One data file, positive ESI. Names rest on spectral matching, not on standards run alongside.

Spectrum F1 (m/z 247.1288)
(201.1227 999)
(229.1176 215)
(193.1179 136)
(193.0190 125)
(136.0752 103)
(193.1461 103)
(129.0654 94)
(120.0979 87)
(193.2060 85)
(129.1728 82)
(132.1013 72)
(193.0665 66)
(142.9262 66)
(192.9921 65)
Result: Ion C10H19N2O5+, likely [M+H]+ of C10H18N2O5; structure open. Class: Carboxylic acids and derivatives. RT 230 s.
Assigned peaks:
129.0654: C5H9N2O2+ (C5H10O3 lost)
132.1013: C6H14NO2+ (C4H5NO3 lost)
136.0752: C8H10NO+ (C2H9NO4 lost)
193.1179: C7H17N2O4+ (C3H2O lost)
201.1227: C9H17N2O3+ (CH2O2 lost)
229.1176: C10H17N2O4+ (H2O lost)

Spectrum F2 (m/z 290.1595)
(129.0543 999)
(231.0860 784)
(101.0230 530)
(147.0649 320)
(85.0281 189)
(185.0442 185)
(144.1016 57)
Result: Ion formula C13H24NO6+; adduct and structure open. RT 231 s.
Assigned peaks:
85.0281: C4H5O2+
101.0230: C4H5O3+ (C9H19NO3 lost)
129.0543: C6H9O3+ (C7H15NO3 lost)
144.1016: C7H14NO2+ (C6H10O4 lost)
147.0649: C6H11O4+ (C7H13NO2 lost)
231.0860: C10H15O6+ (C3H9N lost)

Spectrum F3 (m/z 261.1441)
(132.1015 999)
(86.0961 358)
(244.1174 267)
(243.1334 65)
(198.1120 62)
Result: [M+H]+ of C11H20N2O5. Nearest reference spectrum gamma-Glutamylleucine, CC(C)CC(NC(=O)CCC(N)C(=O)O)C(=O)O; the fit is partial, so an isomer is as likely. Belongs to Organic acids and derivatives > Carboxylic acids and derivatives. RT 231 s.
Assigned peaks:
86.0961: C5H12N+ (C6H9NO5 lost)
132.1015: C6H14NO2+ (C5H7NO3 lost)
198.1120: C10H16NO3+ (CH5NO2 lost)
243.1334: C11H19N2O4+ (H2O lost)
244.1174: C11H18NO5+ (NH3 lost)

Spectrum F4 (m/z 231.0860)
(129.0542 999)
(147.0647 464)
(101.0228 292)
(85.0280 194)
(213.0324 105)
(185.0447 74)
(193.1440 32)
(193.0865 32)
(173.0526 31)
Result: Ion C10H15O6+, likely [M+H]+ of C10H14O6; structure open. RT 233 s.
Assigned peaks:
85.0280: C4H5O2+ (C6H10O4 lost)
101.0228: C4H5O3+ (C6H10O3 lost)
129.0542: C6H9O3+ (C4H6O3 lost)
147.0647: C6H11O4+ (C4H4O2 lost)
185.0447: C8H9O5+ (C2H6O lost)

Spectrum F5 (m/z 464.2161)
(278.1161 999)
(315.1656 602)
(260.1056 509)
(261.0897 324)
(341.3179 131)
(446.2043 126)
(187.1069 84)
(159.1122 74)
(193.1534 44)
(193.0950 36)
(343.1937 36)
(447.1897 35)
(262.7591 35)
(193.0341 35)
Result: Ion C18H34N5O7S+, likely [M+H]+ of C18H33N5O7S; structure open. RT 251 s.
Assigned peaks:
159.1122: C7H15N2O2+
187.1069: C8H15N2O3+
193.1534: C8H21N2O3+
260.1056: C10H18N3O3S+
261.0897: C10H17N2O4S+
278.1161: C10H20N3O4S+ (C8H14N2O3 lost)
315.1656: C13H23N4O5+ (C5H11NO2S lost)
446.2043: C18H32N5O6S+ (H2O lost)

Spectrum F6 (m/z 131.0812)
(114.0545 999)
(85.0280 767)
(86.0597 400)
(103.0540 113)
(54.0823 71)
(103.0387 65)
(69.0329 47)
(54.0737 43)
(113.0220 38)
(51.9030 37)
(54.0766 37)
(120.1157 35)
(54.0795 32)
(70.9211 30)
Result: Ion C5H11N2O2+, likely [M+H]+ of C5H10N2O2; structure open. RT 259 s.
Assigned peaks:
69.0329: C4H5O+ (CH6N2O lost)
85.0280: C4H5O2+ (CH6N2 lost)
86.0597: C4H8NO+ (CH3NO lost)
114.0545: C5H8NO2+ (NH3 lost)

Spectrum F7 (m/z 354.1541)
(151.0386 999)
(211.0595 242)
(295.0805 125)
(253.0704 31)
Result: Ion formula C17H24NO7+; adduct and structure open. RT 263 s.
Assigned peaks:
151.0386: C8H7O3+
211.0595: C10H11O5+ (C7H13NO2 lost)
295.0805: C14H15O7+ (C3H9N lost)

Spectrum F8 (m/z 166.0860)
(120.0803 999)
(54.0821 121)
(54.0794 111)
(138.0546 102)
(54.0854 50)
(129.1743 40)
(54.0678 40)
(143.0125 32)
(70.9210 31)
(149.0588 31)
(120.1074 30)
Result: Ion formula C9H12NO2+; adduct and structure open. RT 266 s.
Possible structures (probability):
Cinnamic acid, O=C(O)C=Cc1ccccc1 as [M+NH4]+, p=0.30
Phenylalanine, NC(Cc1ccccc1)C(=O)O as [M+H]+, p=0.11
none of these, p=0.59
Assigned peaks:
120.0803: C8H10N+ (CH2O2 lost)
138.0546: C7H8NO2+ (C2H4 lost)

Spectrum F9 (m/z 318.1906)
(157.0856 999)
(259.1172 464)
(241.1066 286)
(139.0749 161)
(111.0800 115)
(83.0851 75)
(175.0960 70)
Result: Ion formula C15H28NO6+; adduct and structure open. Class: Fatty Acyls. RT 283 s.
Assigned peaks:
83.0851: C6H11+
111.0800: C7H11O+
139.0749: C8H11O2+ (C7H17NO4 lost)
157.0856: C8H13O3+ (C7H15NO3 lost)
175.0960: C8H15O4+ (C7H13NO2 lost)
241.1066: C12H17O5+ (C3H11NO lost)
259.1172: C12H19O6+ (C3H9N lost)

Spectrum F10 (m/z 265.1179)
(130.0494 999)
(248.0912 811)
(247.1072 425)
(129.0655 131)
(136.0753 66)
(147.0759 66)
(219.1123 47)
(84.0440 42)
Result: [M+H]+ of C13H16N2O4. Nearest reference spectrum Phenylacetylglutamine, NC(=O)CCC(NC(=O)Cc1ccccc1)C(=O)O; the fit is partial, so an isomer is as likely. Class: Carboxylic acids and derivatives. RT 288 s.
Assigned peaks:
84.0440: C4H6NO+ (C9H11NO3 lost)
129.0655: C5H9N2O2+ (C8H8O2 lost)
130.0494: C5H8NO3+ (C8H9NO lost)
136.0753: C8H10NO+ (C5H7NO3 lost)
147.0759: C5H11N2O3+ (C8H6O lost)
247.1072: C13H15N2O3+ (H2O lost)
248.0912: C13H14NO4+ (NH3 lost)

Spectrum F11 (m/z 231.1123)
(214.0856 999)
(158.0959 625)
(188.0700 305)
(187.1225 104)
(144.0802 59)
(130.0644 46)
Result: Putatively Tetrahydroharman-3-carboxylic acid (C13H14N2O2, [M+H]+): CC1NC(C(=O)O)Cc2c1[nH]c1ccccc21. Compound class: Harmala alkaloids. RT 288 s.
Assigned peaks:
130.0644: C9H8N+ indolylmethyl (quinolinium)
144.0802: C10H10N+ (C3H5NO2 lost)
158.0959: C11H12N+ (C2H3NO2 lost)
187.1225: C12H15N2+ (CO2 lost)
188.0700: C11H10NO2+ (C2H5N lost)
214.0856: C13H12NO2+ (NH3 lost)

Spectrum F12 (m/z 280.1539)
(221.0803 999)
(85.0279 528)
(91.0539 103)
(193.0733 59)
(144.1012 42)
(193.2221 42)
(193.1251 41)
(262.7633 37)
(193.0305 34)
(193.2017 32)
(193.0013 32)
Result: Ion formula C15H22NO4+; adduct and structure open. RT 300 s.
Assigned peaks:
85.0279: C4H5O2+ (C11H17NO2 lost)
91.0539: C7H7+ (C8H15NO4 lost)
144.1012: C7H14NO2+ (C8H8O2 lost)
221.0803: C12H13O4+ (C3H9N lost)

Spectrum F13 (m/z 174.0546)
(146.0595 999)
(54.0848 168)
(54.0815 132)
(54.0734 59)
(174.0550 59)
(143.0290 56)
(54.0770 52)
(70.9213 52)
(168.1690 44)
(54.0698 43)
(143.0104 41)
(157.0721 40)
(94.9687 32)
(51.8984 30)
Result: Ion C10H8NO2+, likely [M+H]+ of C10H7NO2; structure open. RT 322 s.
Possible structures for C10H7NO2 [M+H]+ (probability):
N-Phenylmaleimide, O=C1C=CC(=O)N1c1ccccc1, p=0.09
2-quinolinecarboxylic acid, O=C(O)c1ccc2ccccc2n1, p=0.04
none of these, p=0.87
Assigned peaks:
146.0595: C9H8NO+ (CO lost)
174.0550: precursor

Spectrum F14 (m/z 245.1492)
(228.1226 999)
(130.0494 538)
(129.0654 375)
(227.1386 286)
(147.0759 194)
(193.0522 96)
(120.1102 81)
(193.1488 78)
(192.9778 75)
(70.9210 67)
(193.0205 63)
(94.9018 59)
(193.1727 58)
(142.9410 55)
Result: Ion C11H21N2O4+, likely [M+H]+ of C11H20N2O4; structure open. Class: Carboxylic acids and derivatives. RT 323 s.
Possible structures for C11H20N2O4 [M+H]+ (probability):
isocaproylglutamine, CC(C)CCC(=O)NC(CCC(N)=O)C(=O)O, p=0.08
hexanoylglutamine, CCCCCC(=O)NC(CCC(N)=O)C(=O)O, p=0.07
none of these, p=0.85
Assigned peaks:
129.0654: C5H9N2O2+ (C6H12O2 lost)
130.0494: C5H8NO3+ (C6H13NO lost)
147.0759: C5H11N2O3+ (C6H10O lost)
227.1386: C11H19N2O3+ (H2O lost)
228.1226: C11H18NO4+ (NH3 lost)

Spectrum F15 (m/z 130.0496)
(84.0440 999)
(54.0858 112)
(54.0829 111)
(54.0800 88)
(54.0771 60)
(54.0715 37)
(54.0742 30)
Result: Ion formula C5H8NO3+; adduct and structure open. RT 325 s.
Assigned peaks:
84.0440: C4H6NO+ (CH2O2 lost)

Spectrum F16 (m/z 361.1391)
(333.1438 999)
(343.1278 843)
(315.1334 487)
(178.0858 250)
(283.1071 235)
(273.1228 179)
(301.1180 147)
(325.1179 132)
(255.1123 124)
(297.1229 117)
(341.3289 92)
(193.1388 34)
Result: Ion C18H21N2O6+, likely [M+H]+ of C18H20N2O6; structure open. RT 334 s.
Assigned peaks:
178.0858: C10H12NO2+ (C8H9NO4 lost)
255.1123: C15H15N2O2+ (C3H6O4 lost)
273.1228: C15H17N2O3+ (C3H4O3 lost)
283.1071: C16H15N2O3+ (C2H6O3 lost)
297.1229: C17H17N2O3+ (CH2O2 + H2O lost)
301.1180: C16H17N2O4+ (C2H4O2 lost)
315.1334: C17H19N2O4+ (CH2O2 lost)
325.1179: C18H17N2O4+ (2 H2O lost)
333.1438: C17H21N2O5+ (CO lost)
343.1278: C18H19N2O5+ (H2O lost)

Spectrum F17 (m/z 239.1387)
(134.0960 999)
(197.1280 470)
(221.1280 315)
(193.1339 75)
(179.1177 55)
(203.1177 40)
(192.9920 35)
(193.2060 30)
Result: Ion C12H19N2O3+, likely [M+H]+ of C12H18N2O3; structure open. Class: Carboxylic acids and derivatives. RT 336 s.
Possible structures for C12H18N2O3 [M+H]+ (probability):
CC(=O)NC(CCCCn1cccc1)C(=O)O (in silico), p=0.18
none of these, p=0.82
Assigned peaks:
134.0960: C9H12N+ (C3H7NO3 lost)
179.1177: C10H15N2O+ (C2H4O2 lost)
193.1339: C11H17N2O+ (CH2O2 lost)
197.1280: C10H17N2O2+ (C2H2O lost)
221.1280: C12H17N2O2+ (H2O lost)

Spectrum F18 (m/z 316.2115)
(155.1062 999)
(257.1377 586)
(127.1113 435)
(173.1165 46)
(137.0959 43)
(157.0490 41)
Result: Ion formula C16H30NO5+; adduct and structure open. RT 340 s.
Assigned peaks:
127.1113: C8H15O+ (C8H15NO4 lost)
137.0959: C9H13O+ (C7H17NO4 lost)
155.1062: C9H15O2+ (C7H15NO3 lost)
157.0490: C7H9O4+ (C9H21NO lost)
173.1165: C9H17O3+ (C7H13NO2 lost)
257.1377: C13H21O5+ (C3H9N lost)

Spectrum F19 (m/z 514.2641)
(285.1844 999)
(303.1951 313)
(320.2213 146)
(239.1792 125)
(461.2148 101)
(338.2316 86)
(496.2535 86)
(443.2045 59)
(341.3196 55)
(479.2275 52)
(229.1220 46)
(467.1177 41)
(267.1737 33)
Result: Ion formula C25H40NO10+; adduct and structure open. Class: Organooxygen compounds. RT 346 s.
Assigned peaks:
229.1220: C15H17O2+
239.1792: C18H23+
285.1844: C19H25O2+
303.1951: C19H27O3+
320.2213: C19H30NO3+ (C6H10O7 lost)
338.2316: C19H32NO4+ (C6H8O6 lost)
443.2045: C25H31O7+ (H9NO3 lost)
461.2148: C25H33O8+ (2 H2O + NH3 lost)
479.2275: C25H35O9+ (H2O + NH3 lost)
496.2535: C25H38NO9+ (H2O lost)

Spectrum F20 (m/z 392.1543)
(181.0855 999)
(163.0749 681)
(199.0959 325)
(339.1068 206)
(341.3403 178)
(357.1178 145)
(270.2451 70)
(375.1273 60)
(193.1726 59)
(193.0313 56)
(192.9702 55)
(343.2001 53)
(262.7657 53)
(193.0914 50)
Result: Ion C16H26NO10+, likely [M+NH4]+ of C16H22O10; structure open. RT 348 s.
Assigned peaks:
163.0749: C10H11O2+
181.0855: C10H13O3+
199.0959: C10H15O4+ (C6H11NO6 lost)
339.1068: C16H19O8+ (2 H2O + NH3 lost)
357.1178: C16H21O9+ (H2O + NH3 lost)
375.1273: C16H23O10+ (NH3 lost)

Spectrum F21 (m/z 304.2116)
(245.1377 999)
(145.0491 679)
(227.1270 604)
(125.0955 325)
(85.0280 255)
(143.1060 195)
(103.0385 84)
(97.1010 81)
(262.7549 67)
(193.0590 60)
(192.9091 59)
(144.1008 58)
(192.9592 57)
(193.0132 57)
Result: Ion formula C15H30NO5+; adduct and structure open. RT 349 s.
Assigned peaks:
85.0280: C4H5O2+
97.1010: C7H13+
103.0385: C4H7O3+
125.0955: C8H13O+ (C7H17NO4 lost)
143.1060: C8H15O2+ (C7H15NO3 lost)
144.1008: C7H14NO2+ (C8H16O3 lost)
145.0491: C6H9O4+ (C9H21NO lost)
227.1270: C12H19O4+ (C3H11NO lost)
245.1377: C12H21O5+ (C3H9N lost)

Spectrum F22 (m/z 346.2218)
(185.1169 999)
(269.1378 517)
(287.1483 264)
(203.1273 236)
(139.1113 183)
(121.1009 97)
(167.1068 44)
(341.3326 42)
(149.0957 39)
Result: Ion formula C17H32NO6+; adduct and structure open. RT 358 s.
Assigned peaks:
121.1009: C9H13+
139.1113: C9H15O+
167.1068: C10H15O2+ (C7H17NO4 lost)
185.1169: C10H17O3+ (C7H15NO3 lost)
203.1273: C10H19O4+ (C7H13NO2 lost)
269.1378: C14H21O5+ (C3H11NO lost)
287.1483: C14H23O6+ (C3H9N lost)

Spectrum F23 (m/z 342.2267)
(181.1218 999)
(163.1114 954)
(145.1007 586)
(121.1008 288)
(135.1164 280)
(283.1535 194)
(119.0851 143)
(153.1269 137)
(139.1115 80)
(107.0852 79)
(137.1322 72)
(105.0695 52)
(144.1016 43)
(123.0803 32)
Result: Ion formula C18H32NO5+; adduct and structure open. RT 363 s.
Assigned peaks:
105.0695: C8H9+
107.0852: C8H11+
119.0851: C9H11+
121.1008: C9H13+
135.1164: C10H15+
137.1322: C10H17+
139.1115: C9H15O+
144.1016: C7H14NO2+ (C11H18O3 lost)
145.1007: C11H13+ (C7H19NO5 lost)
153.1269: C10H17O+ (C8H15NO4 lost)
163.1114: C11H15O+ (C7H17NO4 lost)
181.1218: C11H17O2+ (C7H15NO3 lost)
283.1535: C15H23O5+ (C3H9N lost)

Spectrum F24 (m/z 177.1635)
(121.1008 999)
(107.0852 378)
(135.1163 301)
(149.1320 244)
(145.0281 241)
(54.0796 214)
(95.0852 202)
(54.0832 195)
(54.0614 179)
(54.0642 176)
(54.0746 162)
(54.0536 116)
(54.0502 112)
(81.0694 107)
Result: Ion formula C13H21+; adduct and structure open. RT 372 s.
Assigned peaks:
81.0694: C6H9+ (C7H12 lost)
95.0852: C7H11+ (C6H10 lost)
107.0852: C8H11+ (C5H10 lost)
121.1008: C9H13+ (C4H8 lost)
135.1163: C10H15+ (C3H6 lost)
149.1320: C11H17+ (C2H4 lost)

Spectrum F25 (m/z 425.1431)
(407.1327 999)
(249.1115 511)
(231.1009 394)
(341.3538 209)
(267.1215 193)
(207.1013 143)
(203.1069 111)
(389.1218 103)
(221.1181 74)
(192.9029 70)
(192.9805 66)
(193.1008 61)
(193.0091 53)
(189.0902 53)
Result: Ion formula C20H25O10+; adduct and structure open. RT 378 s.
Assigned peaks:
189.0902: C12H13O2+
193.1008: C15H13+
203.1069: C13H15O2+
207.1013: C12H15O3+
231.1009: C14H15O3+ (C6H10O7 lost)
249.1115: C14H17O4+ (C6H8O6 lost)
267.1215: C14H19O5+ (C6H6O5 lost)
389.1218: C20H21O8+ (2 H2O lost)
407.1327: C20H23O9+ (H2O lost)

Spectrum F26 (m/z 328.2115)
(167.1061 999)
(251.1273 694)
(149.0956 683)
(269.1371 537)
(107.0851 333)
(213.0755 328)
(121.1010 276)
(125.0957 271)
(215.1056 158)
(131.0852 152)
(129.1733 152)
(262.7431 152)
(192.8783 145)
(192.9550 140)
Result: Ion formula C17H30NO5+; adduct and structure open. RT 379 s.
Assigned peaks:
107.0851: C8H11+
121.1010: C9H13+
125.0957: C8H13O+
131.0852: C10H11+ (C7H19NO5 lost)
149.0956: C10H13O+ (C7H17NO4 lost)
167.1061: C10H15O2+ (C7H15NO3 lost)
213.0755: C10H13O5+ (C7H17N lost)
215.1056: C14H15O2+ (C3H15NO3 lost)
251.1273: C14H19O4+ (C3H11NO lost)
269.1371: C14H21O5+ (C3H9N lost)

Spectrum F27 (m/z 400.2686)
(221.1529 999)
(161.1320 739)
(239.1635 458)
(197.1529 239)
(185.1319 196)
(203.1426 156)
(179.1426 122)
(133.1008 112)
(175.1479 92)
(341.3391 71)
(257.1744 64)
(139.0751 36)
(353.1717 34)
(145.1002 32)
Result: Ion formula C21H38NO6+; adduct and structure open. Class: Fatty Acyls. RT 412 s.
Assigned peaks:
133.1008: C10H13+
161.1320: C12H17+
175.1479: C13H19+
179.1426: C12H19O+
185.1319: C14H17+
197.1529: C12H21O2+
203.1426: C14H19O+ (C7H19NO5 lost)
221.1529: C14H21O2+ (C7H17NO4 lost)
239.1635: C14H23O3+ (C7H15NO3 lost)
257.1744: C14H25O4+ (C7H13NO2 lost)

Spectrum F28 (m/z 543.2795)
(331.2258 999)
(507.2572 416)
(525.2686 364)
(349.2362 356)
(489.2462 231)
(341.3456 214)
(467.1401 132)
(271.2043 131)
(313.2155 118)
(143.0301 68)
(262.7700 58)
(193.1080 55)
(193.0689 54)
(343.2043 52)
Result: Ion formula C27H43O11+; adduct and structure open. RT 420 s.
Possible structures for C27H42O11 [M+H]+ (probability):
Cortolone-3-glucuronide, CC12CC(OC3OC(C(=O)O)C(O)C(O)C3O)CCC1CCC1C2C(=O)CC2(C)C1CCC2(O)C(O)CO, p=0.28
CC12CCC(OC3OC(C(=O)O)C(O)C(O)C3O)CC1CCC1C2C(=O)CC2(C)C1CCC2(O)C(O)CO, p=0.17
none of these, p=0.55
Assigned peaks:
271.2043: C19H27O+
313.2155: C21H29O2+
331.2258: C21H31O3+
349.2362: C21H33O4+ (C6H10O7 lost)
489.2462: C27H37O8+ (3 H2O lost)
507.2572: C27H39O9+ (2 H2O lost)
525.2686: C27H41O10+ (H2O lost)

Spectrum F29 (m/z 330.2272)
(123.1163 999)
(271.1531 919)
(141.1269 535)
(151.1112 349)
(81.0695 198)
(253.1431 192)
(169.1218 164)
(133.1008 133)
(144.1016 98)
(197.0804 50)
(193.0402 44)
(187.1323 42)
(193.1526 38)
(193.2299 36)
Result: Ion formula C17H32NO5+; adduct and structure open. RT 427 s.
Assigned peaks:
81.0695: C6H9+
123.1163: C9H15+
133.1008: C10H13+ (C7H19NO5 lost)
141.1269: C9H17O+ (C8H15NO4 lost)
144.1016: C7H14NO2+ (C10H18O3 lost)
151.1112: C10H15O+ (C7H17NO4 lost)
169.1218: C10H17O2+ (C7H15NO3 lost)
187.1323: C10H19O3+ (C7H13NO2 lost)
253.1431: C14H21O4+ (C3H11NO lost)
271.1531: C14H23O5+ (C3H9N lost)

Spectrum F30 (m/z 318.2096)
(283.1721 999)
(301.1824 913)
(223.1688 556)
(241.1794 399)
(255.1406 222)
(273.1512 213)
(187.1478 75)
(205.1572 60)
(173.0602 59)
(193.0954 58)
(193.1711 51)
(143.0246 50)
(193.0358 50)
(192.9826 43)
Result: Ion formula C16H32NO3S+; adduct and structure open. RT 428 s.
Assigned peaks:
187.1478: C14H19+ (C2H13NO3S lost)
223.1688: C14H23O2+ (C2H9NOS lost)
241.1794: C14H25O3+ (C2H7NS lost)
255.1406: C14H23O2S+ (C2H9NO lost)
273.1512: C14H25O3S+ (C2H7N lost)
283.1721: C16H27O2S+ (H2O + NH3 lost)
301.1824: C16H29O3S+ (NH3 lost)

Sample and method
Species: Homo sapiens
Instrument: LTQ Orbitrap
Method: positive ionization, DDA, LTQ Orbitrap
Treatment: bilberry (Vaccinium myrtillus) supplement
Material: urine
Time: 24 h
Dataset: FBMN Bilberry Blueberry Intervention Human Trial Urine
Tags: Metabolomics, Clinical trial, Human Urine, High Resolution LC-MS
